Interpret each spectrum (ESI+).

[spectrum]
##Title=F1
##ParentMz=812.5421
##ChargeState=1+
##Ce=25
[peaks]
(79.0547 0.03)
(81.0703 0.09) C6H9+
(86.0967 0.04)
(91.0546 0.05) C7H7+
(93.0702 0.04)
(95.0856 0.08) C7H11+
(107.0855 0.04)
(109.1012 0.03)
(119.0854 0.05) C9H11+
(121.1011 0.04)
(123.1169 0.05) C9H15+
(133.1010 0.05) C10H13+
(175.1481 0.03)
(184.0729 0.86) C5H15NO4P+
(203.1786 0.08)
(269.2249 0.04)
(337.2725 0.44)
(361.2738 0.04)
(623.5023 1.00)
(629.4493 0.05)
(754.5368 0.06) C42H77NO8P+
(812.5348 0.03)
Annotation: Composition C44H79NO10P+; not identified further. Class: Glycerophospholipids. Eluted at 7.0 min.

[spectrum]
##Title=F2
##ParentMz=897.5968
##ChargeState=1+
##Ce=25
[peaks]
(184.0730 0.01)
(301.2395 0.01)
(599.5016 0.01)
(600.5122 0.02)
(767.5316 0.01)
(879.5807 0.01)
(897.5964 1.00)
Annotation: No annotation. Eluted at 6.9 min.

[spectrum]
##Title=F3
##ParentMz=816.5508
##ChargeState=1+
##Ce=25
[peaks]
(86.0968 0.05) C5H12N+
(184.0730 1.00) C5H15NO4P+
(816.5555 0.04) C47H79NO8P+ (precursor)
Annotation: Best ion formula, uncertain: C47H79NO8P+. Eluted at 7.0 min.

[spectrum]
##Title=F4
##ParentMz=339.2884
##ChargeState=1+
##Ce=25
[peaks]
(79.0545 0.02) C6H7+
(81.0703 0.13) C6H9+
(83.0859 0.13) C6H11+
(85.1016 0.03) C6H13+
(93.0702 0.04) C7H9+
(95.0858 0.15) C7H11+
(97.0647 0.02) C6H9O+
(97.1014 0.12) C7H13+
(107.0857 0.05) C8H11+
(109.1014 0.09) C8H13+
(111.0801 0.02) C7H11O+
(111.1168 0.05) C8H15+
(121.1011 0.10) C9H13+
(123.1167 0.03) C9H15+
(125.0960 0.02) C8H13O+
(135.1166 0.10) C10H15+
(139.1115 0.02) C9H15O+
(149.1321 0.05) C11H17+
(163.1478 0.02) C12H19+
(247.2413 0.03)
(265.2516 0.04)
(339.2884 1.00) C21H39O3+ (precursor)
Annotation: Composition C21H39O3+; not identified further. Class: Glycerolipids. Eluted at 6.8 min.

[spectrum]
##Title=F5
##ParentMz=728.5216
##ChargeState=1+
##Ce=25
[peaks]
(86.0967 0.04)
(184.0728 1.00) C5H15NO4P+
(728.5206 0.04) C40H75NO8P+ (precursor)
Annotation: [M+H]+ of PC 32:3, C40H74NO8P. Eluted at 7.0 min.

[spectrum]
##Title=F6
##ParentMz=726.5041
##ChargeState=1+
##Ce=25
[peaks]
(86.0967 0.04)
(184.0729 1.00) C5H15NO4P+
(543.4388 0.05)
(597.4916 0.05) C39H65O4+
(726.5102 0.12) C40H73NO8P+ (precursor)
Annotation: phosphatidylcholine; PC 32:4; C40H72NO8P; [M+H]+. Eluted at 7.1 min.

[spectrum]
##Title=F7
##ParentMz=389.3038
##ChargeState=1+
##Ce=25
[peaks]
(79.0547 0.15) C6H7+
(81.0704 0.21) C6H9+
(83.0859 0.06) C6H11+
(91.0545 0.12) C7H7+
(93.0703 0.19) C7H9+
(95.0858 0.23) C7H11+
(105.0701 0.14) C8H9+
(107.0855 0.11) C8H11+
(109.1013 0.10) C8H13+
(117.0698 0.04) C9H9+
(119.0852 0.11) C9H11+
(121.1010 0.12) C9H13+
(123.1165 0.03) C9H15+
(131.0853 0.08) C10H11+
(133.1011 0.08) C10H13+
(135.1166 0.09) C10H15+
(145.1012 0.04) C11H13+
(147.1164 0.06) C11H15+
(149.1321 0.04) C11H17+
(203.1794 0.04) C15H23+
(226.7425 0.04)
(389.3037 1.00) C25H41O3+ (precursor)
Annotation: Composition C25H41O3+; not identified further. Eluted at 7.1 min.

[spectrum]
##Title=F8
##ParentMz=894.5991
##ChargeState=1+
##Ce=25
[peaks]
(86.0969 0.06) C5H12N+
(184.0730 1.00) C5H15NO4P+
(643.4685 0.07) C36H68O7P+
(826.5350 0.05)
Annotation: Level 4: C53H85NO8P+. Eluted at 6.9 min.

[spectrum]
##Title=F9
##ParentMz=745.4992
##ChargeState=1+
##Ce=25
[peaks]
(81.0703 0.10) C6H9+
(83.0857 0.04) C6H11+
(95.0858 0.10) C7H11+
(97.1013 0.04)
(109.1009 0.04) C8H13+
(121.1011 0.05) C9H13+
(123.1164 0.04) C9H15+
(135.1163 0.05) C10H15+
(137.1322 0.03)
(184.0732 0.05)
(237.2207 0.06) C16H29O+
(263.2365 0.06) C18H31O+
(311.2577 0.04) C19H35O3+
(337.2724 0.05)
(573.4864 1.00) C37H65O4+
(686.4360 0.03)
Annotation: Best ion formula, uncertain: C40H74O10P+. Eluted at 7.0 min.

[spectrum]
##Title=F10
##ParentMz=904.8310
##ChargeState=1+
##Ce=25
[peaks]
(81.0700 0.33) C6H9+
(86.0967 0.20) C5H12N+
(95.0857 0.39) C7H11+
(109.1010 0.22) C8H13+
(121.1010 0.18) C9H13+
(184.0734 0.68) C9H12O4+•
(283.0196 0.19)
(293.2085 0.38)
(341.3048 0.44) C21H41O3+
(342.3074 0.25)
(374.0841 0.15)
(488.2943 0.15)
(577.5131 0.39)
(599.5018 0.33)
(603.5325 0.71)
(604.5359 0.32)
(605.5528 1.00) C39H73O4+
(607.5703 0.24)
(627.5357 0.18)
(644.5269 0.21)
(721.4968 0.25)
(845.4730 0.22)
Annotation: Formula only (level 4): ion C57H110NO6+; adduct uncertain. Eluted at 7.0 min.

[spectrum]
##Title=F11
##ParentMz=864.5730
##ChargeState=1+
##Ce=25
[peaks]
(81.0703 0.08) C6H9+
(86.0969 0.18) C5H12N+
(91.0545 0.06) C7H7+
(93.0702 0.06) C7H9+
(95.0858 0.07) C7H11+
(105.0700 0.05) C8H9+
(119.0854 0.05) C9H11+
(146.9814 0.11)
(184.0730 0.67) C5H15NO4P+
(203.1791 0.08) C15H23+
(361.2726 0.56)
(389.3040 1.00) C25H41O3+
(511.3771 0.06)
(593.4171 0.36) C31H62O8P+
(635.3715 0.06) C35H56O8P+
(663.4964 0.11)
(681.5057 0.29) C36H74O9P+
(694.4431 0.06) C38H65NO8P+
(717.4096 0.34)
(776.4821 0.30)
(805.4890 0.18)
(864.5703 0.10) C48H83NO10P+ (precursor)
Annotation: C48H83NO10P+; most likely C48H82NO10P as [M+H]+. No structure assigned. Class: Glycerophospholipids. Eluted at 6.9 min.

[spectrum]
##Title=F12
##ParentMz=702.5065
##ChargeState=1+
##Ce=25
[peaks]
(86.0968 0.03)
(184.0730 1.00) C5H15NO4P+
(702.5024 0.06) C38H73NO8P+ (precursor)
Annotation: Level 3: PC 30:2 | C38H72NO8P | [M+H]+. Eluted at 6.9 min.

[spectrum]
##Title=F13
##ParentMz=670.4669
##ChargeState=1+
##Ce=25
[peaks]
(119.0855 1.00) C9H11+
(129.0543 0.03)
Annotation: Best ion formula, uncertain: C40H64NO7+. Eluted at 6.8 min.

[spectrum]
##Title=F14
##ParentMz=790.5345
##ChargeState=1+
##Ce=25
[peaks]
(86.0968 0.04) C5H12N+
(184.0729 1.00) C5H15NO4P+
(573.4871 0.06) C37H65O4+
(649.5164 0.07)
(790.5423 0.04) C45H77NO8P+ (precursor)
Annotation: Composition C45H77NO8P+; not identified further. Class: Glycerophospholipids. Eluted at 7.0 min.

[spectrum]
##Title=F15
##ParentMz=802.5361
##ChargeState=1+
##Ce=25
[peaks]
(86.0968 0.04) C5H12N+
(184.0729 1.00) C5H15NO4P+
(784.5835 0.03)
(802.5336 0.03) C46H77NO8P+ (precursor)
Annotation: Fragments are those of a phosphatidylcholine. Mass fits PC 38:8, C46H76NO8P, as [M+H]+. Eluted at 6.8 min.

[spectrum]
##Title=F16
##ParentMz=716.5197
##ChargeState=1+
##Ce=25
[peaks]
(86.0968 0.03)
(184.0729 1.00) C5H15NO4P+
(306.2781 0.07)
(716.5208 0.05) C39H75NO8P+ (precursor)
Annotation: Composition C39H75NO8P+; not identified further. Class: Glycerophospholipids. Eluted at 7.0 min.

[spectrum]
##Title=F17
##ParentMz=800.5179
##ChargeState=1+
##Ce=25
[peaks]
(86.0968 0.18) C5H12N+
(146.9814 0.29) C2H5NaO4P+
(184.0730 0.26)
(595.4710 0.12)
(617.4529 1.00)
(741.4453 0.45) C41H67NaO8P+
(800.5173 0.30) C44H76NNaO8P+ (precursor)
Annotation: C44H76NNaO8P+; most likely C44H76NO8P as [M+Na]+. No structure assigned. Class: Glycerophospholipids. Eluted at 7.1 min.

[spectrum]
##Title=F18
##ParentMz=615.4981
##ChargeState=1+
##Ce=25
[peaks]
(81.0702 0.05) C6H9+
(83.0860 0.02) C6H11+
(95.0859 0.05) C7H11+
(109.1012 0.03) C8H13+
(119.0855 0.02) C9H11+
(121.1009 0.03) C9H13+
(123.1170 0.03) C9H15+
(133.1015 0.02) C10H13+
(135.1171 0.03) C10H15+
(147.1169 0.02) C11H15+
(159.1164 0.02) C12H15+
(161.1327 0.03) C12H17+
(163.1481 0.02) C12H19+
(173.1318 0.02) C13H17+
(175.1479 0.02) C13H19+
(261.2219 0.04) C18H29O+
(335.2585 0.03) C21H35O3+
(337.2741 0.05) C21H37O3+
(523.4495 0.07) C36H59O2+
(541.4610 0.04) C36H61O3+
(597.4879 0.12) C39H65O4+
(615.4985 1.00) C39H67O5+ (precursor)
Annotation: Composition C39H67O5+; not identified further. Class: Glycerolipids. Eluted at 6.8 min.

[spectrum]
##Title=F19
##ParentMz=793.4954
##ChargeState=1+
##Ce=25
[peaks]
(176.9920 0.03)
(184.0729 0.06)
(195.0024 1.00) C3H9NaO6P+
(599.5018 0.13)
(621.4841 0.16)
(793.4962 0.18) C42H75NaO10P+ (precursor)
Annotation: C42H75NaO10P+; most likely C42H75O10P as [M+Na]+. No structure assigned. Class: Glycerophospholipids. Eluted at 7.1 min.

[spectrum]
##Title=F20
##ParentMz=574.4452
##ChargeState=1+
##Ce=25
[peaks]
(81.0704 0.13) C6H9+
(85.1015 0.07) C6H13+
(91.0543 0.05) C7H7+
(95.0859 0.13) C7H11+
(107.0859 0.04)
(109.1012 0.05) C8H13+
(121.1009 0.05) C9H13+
(133.1006 0.06) C10H13+
(135.1166 0.05) C10H15+
(145.1006 0.05) C11H13+
(155.1429 0.14) C10H19O+
(159.1169 0.04)
(173.1328 0.04)
(173.1534 0.05) C10H21O2+
(185.1319 0.04)
(227.1784 0.04)
(229.1794 1.00) C13H25O3+
(293.2256 0.06) C22H29+
(301.2397 0.04)
(311.2348 0.05)
(385.2727 0.14) C25H37O3+
(539.4066 0.05)
Annotation: Fragments are those of a diacylglycerol. Mass fits DG 10:0_22:6, C35H56O5, as [M+NH4]+. Eluted at 6.8 min.

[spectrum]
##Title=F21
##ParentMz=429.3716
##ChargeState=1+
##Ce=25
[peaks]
(85.1016 0.05) C6H13+
(95.0860 0.04)
(149.0959 0.07) C10H13O+
(163.1114 0.21) C11H15O+
(165.0907 1.00) C10H13O2+
(175.1111 0.05) C12H15O+
(177.0906 0.08) C11H13O2+
(191.1061 0.09) C12H15O2+
(205.1217 0.12) C13H17O2+
(219.1375 0.08) C14H19O2+
(233.1530 0.04) C15H21O2+
(247.1678 0.03)
(275.1992 0.03)
(289.2142 0.03)
(303.2322 0.04)
(401.3388 0.06)
(411.3601 0.05)
(429.3718 0.71) C29H49O2+ (precursor)
Annotation: Composition C29H49O2+; not identified further. Class: Prenol lipids. Eluted at 7.0 min.

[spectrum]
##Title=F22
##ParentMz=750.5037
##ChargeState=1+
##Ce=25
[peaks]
(86.0967 0.20) C5H12N+
(88.1124 0.16) C5H14N+
(102.1277 0.05) C6H16N+
(146.9815 0.53) C2H5NaO4P+
(184.0729 0.33)
(545.4554 0.17)
(567.4371 1.00)
(691.4303 0.48) C37H65NaO8P+
(750.5013 0.46) C40H74NNaO8P+ (precursor)
Annotation: C40H74NNaO8P+; most likely C40H74NO8P as [M+Na]+. No structure assigned. Class: Glycerophospholipids. Eluted at 7.0 min.

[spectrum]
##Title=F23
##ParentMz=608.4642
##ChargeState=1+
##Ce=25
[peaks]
(86.0967 0.06) C5H12N+
(104.1072 0.78) C5H14NO+
(184.0730 1.00) C5H15NO4P+
(590.4538 0.17) C32H65NO6P+
(608.4644 0.58) C32H67NO7P+ (precursor)
Annotation: LPC 24:0, C32H66NO7P, [M+H]+; lysophosphatidylcholine by its class-specific fragments. Eluted at 7.0 min.

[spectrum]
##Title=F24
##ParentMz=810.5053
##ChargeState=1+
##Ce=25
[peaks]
(79.0547 0.08) C6H7+
(81.0702 0.08) C6H9+
(86.0968 0.05) C5H12N+
(91.0545 0.11) C7H7+
(93.0702 0.09) C7H9+
(95.0857 0.07) C7H11+
(105.0703 0.07) C8H9+
(107.0855 0.06) C8H11+
(109.1014 0.04) C8H13+
(117.0701 0.08) C9H9+
(119.0855 0.09) C9H11+
(121.1010 0.05) C9H13+
(131.0854 0.09) C10H11+
(133.1009 0.06) C10H13+
(145.1010 0.05) C11H13+
(159.1165 0.06) C12H15+
(184.0729 1.00) C5H15NO4P+
(331.2614 0.08)
(385.2720 0.16) C18H42O6P+
(387.2883 0.22) C25H39O3+
(621.4862 0.07)
(669.4901 0.51) C45H65O4+
Annotation: Composition C47H73NO8P+; not identified further. Class: Glycerophospholipids. Eluted at 6.8 min.

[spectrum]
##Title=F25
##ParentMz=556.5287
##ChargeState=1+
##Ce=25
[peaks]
(139.1252 0.01)
(139.1391 0.01)
(256.2628 0.20) C16H34NO+
(283.2622 0.02)
(538.5183 0.03) C34H68NO3+
(556.5286 1.00) C34H70NO4+ (precursor)
Annotation: Composition C34H70NO4+; not identified further. Eluted at 6.7 min.

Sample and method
Species: Mus musculus
MS platform: Thermo Q Exactive Plus Orbitrap
Genotype: wild type
Material: liver
Method: positive mode, reversed phase C18
Treatment: 24 h fasting, no NAC
This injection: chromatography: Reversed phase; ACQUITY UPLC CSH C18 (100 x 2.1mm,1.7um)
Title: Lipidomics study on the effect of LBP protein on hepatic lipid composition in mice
